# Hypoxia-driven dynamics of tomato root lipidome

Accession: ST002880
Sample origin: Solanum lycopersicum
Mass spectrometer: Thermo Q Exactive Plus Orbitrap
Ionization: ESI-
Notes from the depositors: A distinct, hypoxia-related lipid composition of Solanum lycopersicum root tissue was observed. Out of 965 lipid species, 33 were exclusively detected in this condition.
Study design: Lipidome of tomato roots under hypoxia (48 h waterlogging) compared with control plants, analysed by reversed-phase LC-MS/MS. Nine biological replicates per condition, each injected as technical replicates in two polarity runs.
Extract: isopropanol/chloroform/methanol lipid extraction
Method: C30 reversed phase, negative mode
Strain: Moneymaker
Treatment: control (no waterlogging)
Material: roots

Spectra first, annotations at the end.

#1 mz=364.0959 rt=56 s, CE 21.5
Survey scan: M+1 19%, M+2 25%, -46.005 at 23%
MZ: 328.1190 i: 100 ann: C18H18NO5-, MZ: 310.1082 i: 63 ann: C18H16NO4-, MZ: 102.9554 i: 4, MZ: 160.8063 i: 3, MZ: 326.0973 i: 3
MZ: 92.9264 i: 2, MZ: 196.8962 i: 2, MZ: 212.8384 i: 2
#2 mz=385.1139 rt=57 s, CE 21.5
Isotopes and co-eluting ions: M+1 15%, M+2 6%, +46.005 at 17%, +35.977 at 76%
MZ: 205.0498 i: 100 ann: C11H9O4-, MZ: 223.0604 i: 39 ann: C11H11O5-, MZ: 325.0933 i: 22 ann: C15H17O8-, MZ: 295.0806 i: 18, MZ: 265.0715 i: 14 ann: C13H13O6-
MZ: 112.9841 i: 14, MZ: 247.0609 i: 12 ann: C13H11O5-, MZ: 385.1156 i: 12 ann: C17H21O10- (precursor), MZ: 221.0816 i: 5 ann: C12H13O4-, MZ: 89.0229 i: 4
MZ: 113.0228 i: 3, MZ: 180.9718 i: 3, MZ: 71.0124 i: 3, MZ: 322.1745 i: 2, MZ: 317.0181 i: 2
#3 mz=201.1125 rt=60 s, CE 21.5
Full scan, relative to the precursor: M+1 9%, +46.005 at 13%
MZ: 201.1124 i: 100 ann: C10H17O4- (precursor), MZ: 183.1016 i: 9 ann: C10H15O3-, MZ: 139.1116 i: 9, MZ: 157.1224 i: 9 ann: C9H17O2-, MZ: 157.0859 i: 8 ann: C8H13O3-
MZ: 59.0123 i: 6, MZ: 171.1016 i: 3 ann: C9H15O3-, MZ: 168.9620 i: 3, MZ: 87.0073 i: 2, MZ: 139.0751 i: 2
MZ: 160.0392 i: 2, MZ: 85.0643 i: 1, MZ: 129.0544 i: 1, MZ: 87.0438 i: 1, MZ: 183.0663 i: 1
MZ: 155.1067 i: 1 ann: C9H15O2-, MZ: 143.0702 i: 1, MZ: 129.1267 i: 1
#4 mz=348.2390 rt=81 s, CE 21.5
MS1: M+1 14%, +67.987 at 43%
MZ: 302.2334 i: 100 ann: C16H32NO4-, MZ: 70.0466 i: 20, MZ: 70.0507 i: 5, MZ: 303.0564 i: 3, MZ: 75.9209 i: 2
MZ: 154.0098 i: 2, MZ: 258.0031 i: 2
#5 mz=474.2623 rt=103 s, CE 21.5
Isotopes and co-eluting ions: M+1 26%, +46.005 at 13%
MZ: 277.2170 i: 100 ann: C18H29O2-, MZ: 474.2620 i: 36 ann: C23H41NO7P- (precursor), MZ: 69.9305 i: 9, MZ: 214.0474 i: 4, MZ: 196.0370 i: 3
#6 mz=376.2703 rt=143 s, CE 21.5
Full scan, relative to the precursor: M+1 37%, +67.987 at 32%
MZ: 330.2649 i: 100 ann: C18H36NO4-, MZ: 218.2018 i: 7, MZ: 163.1422 i: 7, MZ: 160.2038 i: 6, MZ: 121.0661 i: 6 ann: C8H9O-
MZ: 126.0918 i: 5 ann: C7H12NO-
#7 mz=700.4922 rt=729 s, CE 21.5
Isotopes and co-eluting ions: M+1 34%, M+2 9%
MZ: 279.2327 i: 100 ann: C18H31O2-, MZ: 700.4915 i: 45 ann: C38H71NO8P- (precursor), MZ: 241.2169 i: 31 ann: C15H29O2-, MZ: 438.2619 i: 8 ann: C20H41NO7P-
#8 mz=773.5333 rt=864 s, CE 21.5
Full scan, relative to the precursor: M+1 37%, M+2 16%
MZ: 773.5327 i: 100 ann: C42H78O10P- (precursor), MZ: 279.2333 i: 55 ann: C18H31O2-, MZ: 283.2649 i: 15 ann: C18H35O2-, MZ: 335.9060 i: 6, MZ: 645.5417 i: 6
MZ: 483.2496 i: 5, MZ: 609.6437 i: 5, MZ: 659.7365 i: 5, MZ: 204.7993 i: 5, MZ: 144.9503 i: 4
MZ: 386.8823 i: 4, MZ: 265.7306 i: 4, MZ: 171.0027 i: 4, MZ: 158.8789 i: 4
#9 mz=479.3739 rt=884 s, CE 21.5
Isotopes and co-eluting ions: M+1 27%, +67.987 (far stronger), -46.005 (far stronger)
MZ: 433.3683 i: 100 ann: C28H49O3-, MZ: 325.2274 i: 11, MZ: 110.8448 i: 9, MZ: 107.9083 i: 8
#10 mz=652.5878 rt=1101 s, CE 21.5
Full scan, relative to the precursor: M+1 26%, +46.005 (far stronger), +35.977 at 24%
MZ: 652.5883 i: 100 ann: C40H78NO5- (precursor), MZ: 355.3219 i: 9 ann: C22H43O3-, MZ: 398.3643 i: 3 ann: C24H48NO3-, MZ: 410.3631 i: 3 ann: C25H48NO3-, MZ: 265.2173 i: 1 ann: C17H29O2-
MZ: 354.3390 i: 1, MZ: 634.5831 i: 1, MZ: 636.4953 i: 1
#11 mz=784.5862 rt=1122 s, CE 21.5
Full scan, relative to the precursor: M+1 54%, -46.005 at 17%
MZ: 279.2328 i: 100 ann: C18H31O2-, MZ: 784.5845 i: 58 ann: C44H83NO8P- (precursor), MZ: 325.3111 i: 30 ann: C21H41O2-, MZ: 293.2478 i: 21 ann: C19H33O2-, MZ: 158.9742 i: 11
MZ: 522.3580 i: 7, MZ: 115.9193 i: 6, MZ: 753.2264 i: 4, MZ: 572.2983 i: 3

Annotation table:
1 (364.0959): Composition C18H19ClNO5-; not identified further.
2 (385.1139): Composition C17H21O10-; not identified further. Likely class: Cinnamic acids and derivatives.
3 (201.1125): Composition C10H17O4-; not identified further.
4 (348.2390): Composition C17H34NO6-; not identified further.
5 (474.2623): Lipid LPE 18:3 (C23H42NO7P, [M-H]-); chains and positions are not fixed.
6 (376.2703): Composition C19H38NO6-; not identified further.
7 (700.4922): Best ion formula, uncertain: C38H71NO8P-.
8 (773.5333): C42H78O10P-; most likely C42H79O10P as [M-H]-. No structure assigned. Likely class: Glycerophospholipids.
9 (479.3739): Composition C29H51O5-; not identified further.
10 (652.5878): Composition C40H78NO5-; not identified further. Likely class: Sphingolipids.
11 (784.5862): Composition C44H83NO8P-; not identified further. Likely class: Glycerophospholipids.
